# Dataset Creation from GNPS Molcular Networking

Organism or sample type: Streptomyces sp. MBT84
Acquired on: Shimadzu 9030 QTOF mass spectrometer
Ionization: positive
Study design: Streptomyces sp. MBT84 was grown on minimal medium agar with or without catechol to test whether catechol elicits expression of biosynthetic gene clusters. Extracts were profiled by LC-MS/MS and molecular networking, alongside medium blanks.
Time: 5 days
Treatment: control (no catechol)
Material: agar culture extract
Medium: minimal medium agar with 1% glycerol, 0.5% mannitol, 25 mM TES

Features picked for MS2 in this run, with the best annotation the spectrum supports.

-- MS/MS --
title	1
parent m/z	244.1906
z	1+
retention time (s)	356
* [100.0753 82] <C5H10NO+>
* [107.0857 308] <C8H11+>
* [109.1008 75] <C8H13+>
* [110.0972 68] <C7H12N+>
* [111.0804 116] <C7H11O+>
* [114.0906 82] <C6H12NO+>
* [121.1007 320] <C9H13+>
* [123.1166 52] <C9H15+>
* [124.1123 126] <C8H14N+>
* [125.0959 90] <C8H13O+>
* [131.0854 90] <C10H11+>
* [135.1165 99] <C10H15+>
* [138.1269 90] <C9H16N+>
* [139.1105 51]
* [163.1482 508] <C12H19+>
* [173.1325 119] <C13H17+>
* [180.1747 999] <C12H22N+>
* [181.1584 158] <C12H21O+>
* [190.1594 53] <C13H20N+>
* [198.1852 85] <C12H24NO+>
* [208.1687 544] <C13H22NO+>
* [226.1800 152] <C13H24NO2+>
Ion C13H26NO3+, likely [M+H]+ of C13H25NO3; structure open. Class: Fatty Acyls.
Candidates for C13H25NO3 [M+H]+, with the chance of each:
  13-amino-13-oxotridecanoic acid, NC(=O)CCCCCCCCCCCC(=O)O (in silico), p=18%
  12-(methylamino)-12-oxododecanoic acid, CNC(=O)CCCCCCCCCCC(=O)O, p=3%
  not listed, p=79%

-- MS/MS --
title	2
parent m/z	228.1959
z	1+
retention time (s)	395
* [100.9569 126]
* [101.9388 111]
* [101.9645 192]
* [105.0697 135] <C8H9+>
* [107.0858 162] <C8H11+>
* [109.1011 999] <C8H13+>
* [111.0826 42]
* [117.9354 73]
* [119.0858 267] <C9H11+>
* [123.1164 153] <C9H15+>
* [125.0958 43] <C8H13O+>
* [126.0930 38]
* [131.0834 30]
* [133.1008 328] <C10H13+>
* [135.1169 53] <C10H15+>
* [145.9294 236]
* [147.1173 91] <C11H15+>
* [149.1313 80]
* [151.1476 75] <C11H19+>
* [175.1479 214] <C13H19+>
Composition C13H26NO2+; not identified further.

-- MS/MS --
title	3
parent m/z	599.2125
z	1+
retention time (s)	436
* [131.0687 20]
* [365.1020 26]
* [407.1127 33]
* [425.1248 32]
* [451.1375 46] <C25H23O8+>
* [521.1778 38]
* [535.1947 111] <C30H31O9+>
* [563.1924 243] <C31H31O10+>
* [581.2014 999] <C31H33O11+>
* [599.2145 64] <C31H35O12+ (precursor)>
Ion C31H35O12+, likely [M+H]+ of C31H34O12; structure open.

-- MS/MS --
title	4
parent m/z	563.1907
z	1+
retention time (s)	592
* [113.0611 90]
* [131.0714 55]
* [181.0858 38]
* [199.0981 99]
* [237.1091 74]
* [333.0751 141] <C20H13O5+>
* [347.0913 308] <C21H15O5+>
* [349.0702 37]
* [357.0696 57]
* [359.0923 101] <C22H15O5+>
* [371.0920 639] <C23H15O5+>
* [373.1041 94]
* [377.1018 134] <C22H17O6+>
* [389.1022 999] <C23H17O6+>
* [397.1044 45]
* [415.1170 614] <C25H19O6+>
* [433.1281 408] <C25H21O7+>
* [465.1348 57] <C29H21O6+>
* [483.1450 42] <C29H23O7+>
* [501.1564 63]
* [545.1821 55] <C31H29O9+>
* [563.1913 309] <C31H31O10+ (precursor)>
Composition C31H31O10+; not identified further.

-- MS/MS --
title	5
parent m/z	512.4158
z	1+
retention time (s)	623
* [133.0857 320] <C6H13O3+>
* [177.1116 159] <C8H17O4+>
* [221.1384 42] <C10H21O5+>
* [239.1484 59] <C10H23O6+>
* [283.1748 56] <C12H27O7+>
* [309.1901 25]
* [327.2014 999] <C14H31O8+>
* [512.4155 52] <C26H58NO8+ (precursor)>
Ion C26H58NO8+, likely [M+NH4]+ of C26H54O8; structure open. Class: Organooxygen compounds.
Candidates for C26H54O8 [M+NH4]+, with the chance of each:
  Dodecylheptaglycol, CCCCCCCCCCCCOCCOCCOCCOCCOCCOCCOCCO, p=18%
  CCCCCCCCCCC(C)OCCOCCOCCOCCOCCOCCOCCO (in silico), p=7%
  CCCCCCCC(CCCC)OCCOCCOCCOCCOCCOCCOCCO, p=6%
  not listed, p=69%

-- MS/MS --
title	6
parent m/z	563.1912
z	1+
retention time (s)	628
* [209.1173 56] <C12H17O3+>
* [237.1122 213] <C13H17O4+>
* [293.1768 80]
* [333.0783 81]
* [347.0904 542] <C21H15O5+>
* [349.0691 62] <C20H13O6+>
* [357.0751 76] <C22H13O5+>
* [359.0936 175]
* [371.0912 125] <C23H15O5+>
* [373.1067 62] <C23H17O5+>
* [375.0828 82]
* [377.1018 202] <C22H17O6+>
* [387.1215 102] <C24H19O5+>
* [389.1017 222] <C23H17O6+>
* [397.1119 63] <C18H21O10+>
* [415.1175 999] <C25H19O6+>
* [417.1340 98] <C25H21O6+>
* [433.1286 631] <C25H21O7+>
* [435.1393 82]
* [451.1394 627] <C25H23O8+>
* [563.1893 151] <C31H31O10+ (precursor)>
Composition C31H31O10+; not identified further.

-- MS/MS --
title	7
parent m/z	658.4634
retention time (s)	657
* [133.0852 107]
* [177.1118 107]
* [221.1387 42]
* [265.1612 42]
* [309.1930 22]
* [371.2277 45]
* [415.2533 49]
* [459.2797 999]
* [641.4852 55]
Unknown.

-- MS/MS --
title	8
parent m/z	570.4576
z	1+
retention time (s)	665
* [133.0855 232] <C6H13O3+>
* [177.1117 184] <C8H17O4+>
* [221.1382 44] <C10H21O5+>
* [265.1644 30]
* [283.1754 47] <C12H27O7+>
* [327.2021 61] <C14H31O8+>
* [371.2279 999] <C16H35O9+>
* [553.4303 38]
* [570.4573 181] <C29H64NO9+ (precursor)>
Ion C29H64NO9+, likely [M+NH4]+ of C29H60O9; structure open.
Candidates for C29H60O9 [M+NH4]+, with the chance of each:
  CCCCCCCCCCCC(C)OCCOCCOCCOCCOCCOCCOCCOCCO, p=23%
  CCCCCCCCCCCCCOCCOCCOCCOCCOCCOCCOCCOCCO, p=6%
  CCCCCCC(CCCCCC)OCCOCCOCCOCCOCCOCCOCCOCCO (in silico), p=3%
  not listed, p=68%

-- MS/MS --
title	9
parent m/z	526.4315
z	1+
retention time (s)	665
* [133.0856 292]
* [177.1118 163]
* [221.1385 61]
* [239.1489 44] <C10H23O6+>
* [283.1753 48] <C12H27O7+>
* [327.2012 999] <C14H31O8+>
* [509.4044 26]
* [526.4323 45] <C27H60NO8+ (precursor)>
Ion C27H60NO8+, likely [M+NH4]+ of C27H56O8; structure open. Class: Organooxygen compounds.

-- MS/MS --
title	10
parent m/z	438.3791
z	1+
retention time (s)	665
* [133.0856 513]
* [151.0963 55] <C6H15O4+>
* [177.1118 146]
* [195.1229 74] <C8H19O5+>
* [239.1489 999] <C10H23O6+>
Ion C23H52NO6+, likely [M+NH4]+ of C23H48O6; structure open. Class: Organooxygen compounds.
Candidates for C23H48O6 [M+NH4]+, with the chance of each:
  2-[2-[2-[2-(2-tridecoxyethoxy)ethoxy]ethoxy]ethoxy]ethanol, CCCCCCCCCCCCCOCCOCCOCCOCCOCCO, p=13%
  CCCCCCCCCCCC(C)OCCOCCOCCOCCOCCO (in silico), p=12%
  not listed, p=75%

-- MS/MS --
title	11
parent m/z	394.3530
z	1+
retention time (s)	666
* [133.0856 361]
* [151.0956 72] <C6H15O4+>
* [177.1121 113]
* [195.1226 999] <C8H19O5+>
Ion C21H48NO5+, likely [M+NH4]+ of C21H44O5; structure open. Class: Organooxygen compounds.
Candidates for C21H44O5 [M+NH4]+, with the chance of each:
  2-[2-[2-(2-tridecoxyethoxy)ethoxy]ethoxy]ethanol, CCCCCCCCCCCCCOCCOCCOCCOCCO, p=43%
  2-[2-[2-(2-tridecan-7-yloxyethoxy)ethoxy]ethoxy]ethanol, CCCCCCC(CCCCCC)OCCOCCOCCOCCO, p=3%
  CCCCCCCCCCCC(C)OCCOCCOCCOCCO (in silico), p=3%
  not listed, p=51%

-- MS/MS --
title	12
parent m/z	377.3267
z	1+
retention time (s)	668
* [107.0700 94] <C4H11O3+>
* [133.0859 802]
* [149.0233 224]
* [151.0964 162] <C6H15O4+>
* [177.1119 128]
* [195.1225 999] <C8H19O5+>
* [222.8652 38]
* [294.9479 49]
Ion C21H45O5+, likely [M+H]+ of C21H44O5; structure open. Class: Organooxygen compounds.
Candidates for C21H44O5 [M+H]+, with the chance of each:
  2-[2-[2-(2-tridecoxyethoxy)ethoxy]ethoxy]ethanol, CCCCCCCCCCCCCOCCOCCOCCOCCO, p=45%
  2-[2-[2-[2-(11-methyldodecoxy)ethoxy]ethoxy]ethoxy]ethanol, CC(C)CCCCCCCCCCOCCOCCOCCOCCO, p=6%
  not listed, p=49%

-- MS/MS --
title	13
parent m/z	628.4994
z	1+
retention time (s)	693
* [133.0856 144] <C6H13O3+>
* [177.1120 125] <C8H17O4+>
* [221.1385 62] <C10H21O5+>
* [265.1648 31]
* [309.1899 35]
* [327.2018 40] <C14H31O8+>
* [371.2282 32]
* [415.2541 999] <C18H39O10+>
* [611.4719 46] <C32H67O10+>
* [628.5008 457] <C32H70NO10+ (precursor)>
Ion C32H70NO10+, likely [M+NH4]+ of C32H66O10; structure open.
Candidates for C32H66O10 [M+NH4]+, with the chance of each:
  CCCCCCCCCCCCCCOCCOCCOCCOCCOCCOCCOCCOCCOCCO, p=39%
  CCCCCCCCCCCCC(C)OCCOCCOCCOCCOCCOCCOCCOCCOCCO (in silico), p=4%
  not listed, p=57%

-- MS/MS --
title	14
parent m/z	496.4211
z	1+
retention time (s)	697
* [133.0856 279]
* [177.1118 198]
* [195.1229 43] <C8H19O5+>
* [221.1378 20]
* [239.1489 40] <C10H23O6+>
* [283.1751 999] <C12H27O7+>
Ion C26H58NO7+, likely [M+NH4]+ of C26H54O7; structure open. Class: Organooxygen compounds.
Candidates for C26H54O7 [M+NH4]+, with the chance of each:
  3,6,9,12,15,18-Hexaoxadotriacontan-1-ol, CCCCCCCCCCCCCCOCCOCCOCCOCCOCCOCCO, p=43%
  CCCCCCCCCCCCC(C)OCCOCCOCCOCCOCCOCCO (in silico), p=7%
  not listed, p=50%

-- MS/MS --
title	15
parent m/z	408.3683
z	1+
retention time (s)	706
* [133.0855 302]
* [151.0961 78] <C6H15O4+>
* [177.1123 148]
* [195.1225 999] <C8H19O5+>
* [250.1785 49]
Ion C22H50NO5+, likely [M+NH4]+ of C22H46O5; structure open. Class: Organooxygen compounds.
Candidates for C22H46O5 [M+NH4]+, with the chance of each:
  2-[2-[2-(2-tetradecoxyethoxy)ethoxy]ethoxy]ethanol, CCCCCCCCCCCCCCOCCOCCOCCOCCO, p=47%
  CCCCCCCCCCC(C)CCOCCOCCOCCOCCO (in silico), p=3%
  not listed, p=50%

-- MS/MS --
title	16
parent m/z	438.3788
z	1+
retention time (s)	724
* [133.0858 555]
* [151.0970 58] <C6H15O4+>
* [177.1116 153]
* [195.1227 69] <C8H19O5+>
* [239.1492 999] <C10H23O6+>
* [310.1582 46]
* [315.1634 111]
Ion C23H52NO6+, likely [M+NH4]+ of C23H48O6; structure open.
Candidates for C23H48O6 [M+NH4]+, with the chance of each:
  2-[2-[2-[2-(2-tridecoxyethoxy)ethoxy]ethoxy]ethoxy]ethanol, CCCCCCCCCCCCCOCCOCCOCCOCCOCCO, p=13%
  CCCCCCCCCCCC(C)OCCOCCOCCOCCOCCO (in silico), p=12%
  not listed, p=75%

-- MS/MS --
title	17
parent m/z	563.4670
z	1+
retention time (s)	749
* [149.0956 99] <C10H13O+>
* [191.1066 228] <C12H15O2+>
* [209.1173 231] <C12H17O3+>
* [219.1008 48] <C13H15O3+>
* [229.1590 140] <C16H21O+>
* [237.1123 999] <C13H17O4+>
* [247.1693 135] <C16H23O2+>
* [249.1840 24]
* [257.1539 108] <C17H21O2+>
* [265.1797 36]
* [275.1639 321] <C17H23O3+>
* [293.1746 499] <C17H25O4+>
* [461.3985 58] <C30H53O3+>
* [507.4045 192] <C31H55O5+>
* [517.4618 511] <C34H61O3+>
* [563.4674 173] <C35H63O5+ (precursor)>
Ion formula probably C35H63O5+.

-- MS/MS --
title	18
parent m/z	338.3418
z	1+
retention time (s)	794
* [100.0754 162] <C5H10NO+>
* [107.0850 307] <C8H11+>
* [109.1012 574] <C8H13+>
* [111.0800 263]
* [111.1164 512] <C8H15+>
* [114.0911 408] <C6H12NO+>
* [121.1009 818] <C9H13+>
* [123.1167 371] <C9H15+>
* [125.0959 303] <C8H13O+>
* [125.1326 187]
* [128.1073 258] <C7H14NO+>
* [135.1166 957] <C10H15+>
* [139.1111 255] <C9H15O+>
* [142.1223 160] <C8H16NO+>
* [149.1323 711] <C11H17+>
* [153.1268 174] <C10H17O+>
* [163.1481 478] <C12H19+>
* [177.1639 344] <C13H21+>
* [191.1793 194]
* [303.3045 999] <C22H39+>
* [321.3156 880] <C22H41O+>
* [338.3413 945] <C22H44NO+ (precursor)>
Tentative: FA 22:1 amide (C22H43NO, [M+H]+).

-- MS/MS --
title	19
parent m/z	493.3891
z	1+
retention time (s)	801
* [139.0389 32]
* [149.0973 21]
* [167.0338 214] <C8H7O4+>
* [177.0907 93] <C11H13O2+>
* [179.1070 47] <C11H15O2+>
* [181.0851 21]
* [195.1016 249] <C11H15O3+>
* [205.0866 104] <C12H13O3+>
* [223.0967 999] <C12H15O4+>
* [241.1077 39]
* [493.3900 45] <C30H53O5+ (precursor)>
Ion formula probably C30H53O5+.
